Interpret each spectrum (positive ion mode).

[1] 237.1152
67.0545:19[C5H7+] 69.0701:6[C5H9+] 81.0699:5[C6H9+] 93.0698:12[C7H9+] 95.0854:57[C7H11+] 109.1011:100[C8H13+] 110.1044:4 119.0854:12[C9H11+] 137.0960:28[C9H13O+] 155.1065:46[C9H15O2+]
Best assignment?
C10H21O4S+; most likely C10H20O4S as [M+H]+. No structure assigned. (p = 0.93). It comes off at 3.0 min.
Possible structures for C10H20O4S [M+H]+ (probability): C[S+]([O-])CCCCCCC(O)CC(=O)O (in silico) 7%; C[S+]([O-])CCCCCC(O)CCC(=O)O (in silico) 4%; other 89%

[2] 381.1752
81.0700:5[C6H9+] 107.0854:6[C8H11+] 109.1011:15[C8H13+] 133.1011:25[C10H13+] 141.0181:6[C6H5O4+] 141.1272:55[C9H17O+] 151.1117:16[C10H15O+] 169.1222:100[C10H17O2+] 170.1255:4 187.1327:9[C10H19O3+]
Identity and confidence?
C16H29O10+; most likely C16H28O10 as [M+H]+. No structure assigned. (p = 0.98). It comes off at 2.9 min.

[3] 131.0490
56.9652:6 61.0400:14 77.0129:13 86.0181:5 89.0183:8 98.0236:26 98.9865:4 103.0541:100[C8H7+] 116.9970:7 131.0490:44[C9H7O+ (precursor)]
What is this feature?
The ion is C9H7O+. (p = 0.94). It comes off at 3.0 min.
Possible structures (probability): Indenone, O=C1C=Cc2ccccc21 as [M+H]+ 5%; Cinnamic acid, O=C(O)C=Cc1ccccc1 as [M+H-H2O]+ 5%; other 90%

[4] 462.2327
60.0812:12[C3H10N+] 85.0284:100[C4H5O2+] 97.1011:7[C7H13+] 125.0960:4 227.1277:18[C12H19O4+] 251.1274:3 286.2006:95[C15H28NO4+] 287.1245:11 287.2038:7 462.2327:20[C21H36NO10+ (precursor)]
Annotation?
The ion is C21H36NO10+. (p = 0.99). It comes off at 3.0 min.

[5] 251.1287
69.0701:32[C5H9+] 109.1012:79[C8H13+] 133.1010:91[C10H13+] 147.0803:100[C10H11O+] 151.1117:66[C10H15O+] 169.1221:28[C10H17O2+] 191.1063:28[C12H15O2+] 193.0858:87[C11H13O3+] 205.1220:29[C13H17O2+] 233.1190:29
Identity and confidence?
The ion is C14H19O4+. May be an in-source fragment. (p = 1.00). It comes off at 2.9 min.

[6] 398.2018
61.0400:10 109.1012:9[C8H13+] 133.1010:17[C10H13+] 141.1272:34[C9H17O+] 151.1117:13[C10H15O+] 169.1222:100[C10H17O2+] 187.1327:16[C10H19O3+] 205.1432:6[C10H21O4+] 221.0782:7 223.0941:21
Annotation?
C16H32NO10+; most likely C16H28O10 as [M+NH4]+. No structure assigned. (p = 0.98). It comes off at 2.9 min.

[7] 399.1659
125.0708:39[C6H9N2O+] 153.0658:21[C7H9N2O2+] 159.0917:5[C10H11N2+] 195.0763:100[C9H11N2O3+] 196.0799:4 205.1047:6 221.0706:4[C14H9N2O+] 223.0941:26[C10H13N3O3+•] 335.1497:7[C19H19N4O2+] 353.1607:19[C19H21N4O3+]
Annotation?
C20H23N4O5+; most likely C20H22N4O5 as [M+H]+. No structure assigned. (p = 1.00). It comes off at 3.0 min.
Possible structures for C20H22N4O5 [M+H]+ (probability): O=C(CC1NC(=O)C2CCCN2C1=O)NC(Cc1c[nH]c2ccccc12)C(=O)O (in silico) 21%; other 79%

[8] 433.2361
60.0811:17[C3H10N+] 81.0699:8[C6H9+] 85.0284:100[C4H5O2+] 123.1166:9[C9H15+] 130.0861:25[C6H12NO2+] 144.1017:20[C7H14NO2+] 151.1116:14[C10H15O+] 169.1221:11[C10H17O2+] 253.1430:29[C14H21O4+] 433.2363:63[C20H37N2O6S+ (precursor)]
Best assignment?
C20H37N2O6S+; most likely C20H36N2O6S as [M+H]+. No structure assigned. (p = 0.93). It comes off at 3.0 min.
Possible structures for C20H36N2O6S [M+H]+ (probability): CCCCCC=CC(CC(=O)OC(CC(=O)[O-])C[N+](C)(C)C)SCC(N)C(=O)O (in silico) 14%; CCCCCC=CC(CC(=O)OC(CCC(=O)[O-])[N+](C)(C)C)SCC(N)C(=O)O (in silico) 3%; other 83%

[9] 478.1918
120.0807:23 181.0861:11[C10H13O3+] 197.0806:100[C10H13O4+] 198.0838:5 207.1016:9[C12H15O3+] 223.0967:5[C12H15O4+] 235.0964:24[C13H15O4+] 239.1269:5[C13H19O4+] 241.1073:4[C12H17O5+] 267.1223:65[C14H19O5+]
What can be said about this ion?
The ion is C20H32NO12+. (p = 0.95). It comes off at 2.9 min.

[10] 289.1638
129.0544:47[C6H9O3+] 157.1012:31[C12H13+] 171.1167:41[C13H15+] 175.1118:41[C12H15O+] 189.1273:35[C13H17O+] 193.1222:99[C12H17O2+] 199.1115:36[C14H15O+] 217.1223:98[C14H17O2+] 235.1328:100[C14H19O3+] 253.1432:56[C14H21O4+]
What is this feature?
C14H25O6+; most likely C14H24O6 as [M+H]+. No structure assigned. (p = 0.96). It comes off at 3.0 min.

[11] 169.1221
67.0545:15[C5H7+] 69.0701:10[C5H9+] 71.0494:36[C4H7O+] 71.0857:38[C5H11+] 81.0700:29[C6H9+] 95.0854:8[C7H11+] 99.0804:28[C6H11O+] 109.1011:22[C8H13+] 133.1011:10[C10H13+] 141.1272:100[C9H17O+]
What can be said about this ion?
The ion is C10H17O2+. (p = 1.00). It comes off at 2.9 min.

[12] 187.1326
71.0494:14[C4H7O+] 71.0857:14[C5H11+] 81.0699:15[C6H9+] 99.0803:13[C6H11O+] 109.1011:15[C8H13+] 123.0803:9[C8H11O+] 133.1010:13[C10H13+] 141.1272:100[C9H17O+] 151.0753:9 169.1222:8[C10H17O2+]
Which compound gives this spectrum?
The ion is C10H19O3+. (p = 1.00). It comes off at 2.9 min.

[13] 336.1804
61.0400:21 84.0806:20[C5H10N+] 85.0285:100[C4H5O2+] 102.0548:30[C4H8NO2+] 120.0807:38[C8H10N+] 133.0646:99[C9H9O+] 133.1007:22[C10H13+] 151.1114:25[C10H15O+] 189.0399:22 336.1806:60[C18H26NO5+ (precursor)]
Identity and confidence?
The ion is C18H26NO5+. (p = 1.00). It comes off at 3.0 min.

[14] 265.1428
135.0804:6[C9H11O+] 151.0753:100[C9H11O2+] 163.0026:13 163.0753:6[C10H11O2+] 173.1325:6[C13H17+] 187.1116:11[C13H15O+] 191.0701:14[C11H11O3+] 201.1271:9[C14H17O+] 229.1221:11[C15H17O2+] 247.1324:12[C15H19O3+]
Best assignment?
The ion is C15H21O4+. (p = 0.99). It comes off at 3.0 min.

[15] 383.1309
69.0701:17[C5H9+] 147.1167:13[C11H15+] 173.1171:23[C9H17O3+] 207.0990:100[C10H16NaO3+] 207.1403:23 251.1795:18 262.1103:22 269.1897:33 329.2101:28 347.2215:24
What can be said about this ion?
C16H24NaO9+; most likely C16H24O9 as [M+Na]+. No structure assigned. (p = 0.93). It comes off at 3.0 min.

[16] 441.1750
121.0647:16[C8H9O+] 135.0802:21[C9H11O+] 163.0752:16[C10H11O2+] 173.0960:13[C12H13O+] 173.1323:27[C13H17+] 187.1115:60[C13H15O+] 201.1271:61[C14H17O+] 205.1221:21[C13H17O2+] 229.1222:72[C15H17O2+] 247.1325:100[C15H19O3+]
Best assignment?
C21H29O10+; most likely C21H28O10 as [M+H]+. No structure assigned. (p = 0.98). It comes off at 3.0 min.

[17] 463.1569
85.0284:33[C4H5O2+] 95.0490:3 99.0440:3 153.0909:5[C9H13O2+] 191.1429:3 205.1217:2 209.1535:23[C13H21O2+] 227.1277:4 287.1247:100[C15H20NaO4+] 288.1279:7
What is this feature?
C21H28NaO10+; most likely C21H28O10 as [M+Na]+. No structure assigned. (p = 0.90). It comes off at 3.0 min.

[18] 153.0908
55.0183:31[C3H3O+] 67.0545:100[C5H7+] 79.0543:37[C6H7+] 81.0700:63[C6H9+] 93.0698:74[C7H9+] 107.0855:54[C8H11+] 109.1011:51[C8H13+] 111.0803:31[C7H11O+] 125.0960:45[C8H13O+] 153.0910:95[C9H13O2+ (precursor)]
Which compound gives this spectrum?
The ion is C9H13O2+. (p = 1.00). It comes off at 3.0 min.

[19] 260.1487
61.0400:11 86.0964:100[C5H12N+] 101.0596:15[C5H9O2+] 111.0439:12[C6H7O2+] 129.0546:9[C6H9O3+] 130.0497:5 132.1017:13[C6H14NO2+] 196.1330:11[C11H18NO2+] 214.1436:35[C11H20NO3+] 242.1382:6[C12H20NO4+]
What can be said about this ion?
Level 3: related to the [M+H]+ ion of 3-hydroxypentanoyl leucine, CCC(O)CC(=O)NC(CC(C)C)C(=O)O, with +CO (+27.9949 Da). 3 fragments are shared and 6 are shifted. Formula C12H21NO5, [M+H]+. The scaffold is a hypothesis. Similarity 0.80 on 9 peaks. It comes off at 3.0 min.

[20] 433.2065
67.0545:8[C5H7+] 85.0285:30[C4H5O2+] 93.0698:26[C7H9+] 95.0491:10[C6H7O+] 111.0804:65[C7H11O+] 121.0647:8[C8H9O+] 139.0753:100[C8H11O2+] 157.0859:16[C8H13O3+] 221.1536:8[C14H21O2+] 253.1430:8[C14H21O4+]
Identity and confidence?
The ion is C20H33O10+. (p = 0.93). It comes off at 3.0 min.

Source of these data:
Source: Homo sapiens
Mass spectrometer: Q Exactive
Preparation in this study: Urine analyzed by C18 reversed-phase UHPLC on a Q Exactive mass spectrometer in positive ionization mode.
Material: urine
Clinical group: healthy
Method: C18 RP-UHPLC positive mode, Q Exactive
Study: SEED Grants - - Urine
Keywords: GNPS, Urine, SEED Grants, Metabolomics
Accession: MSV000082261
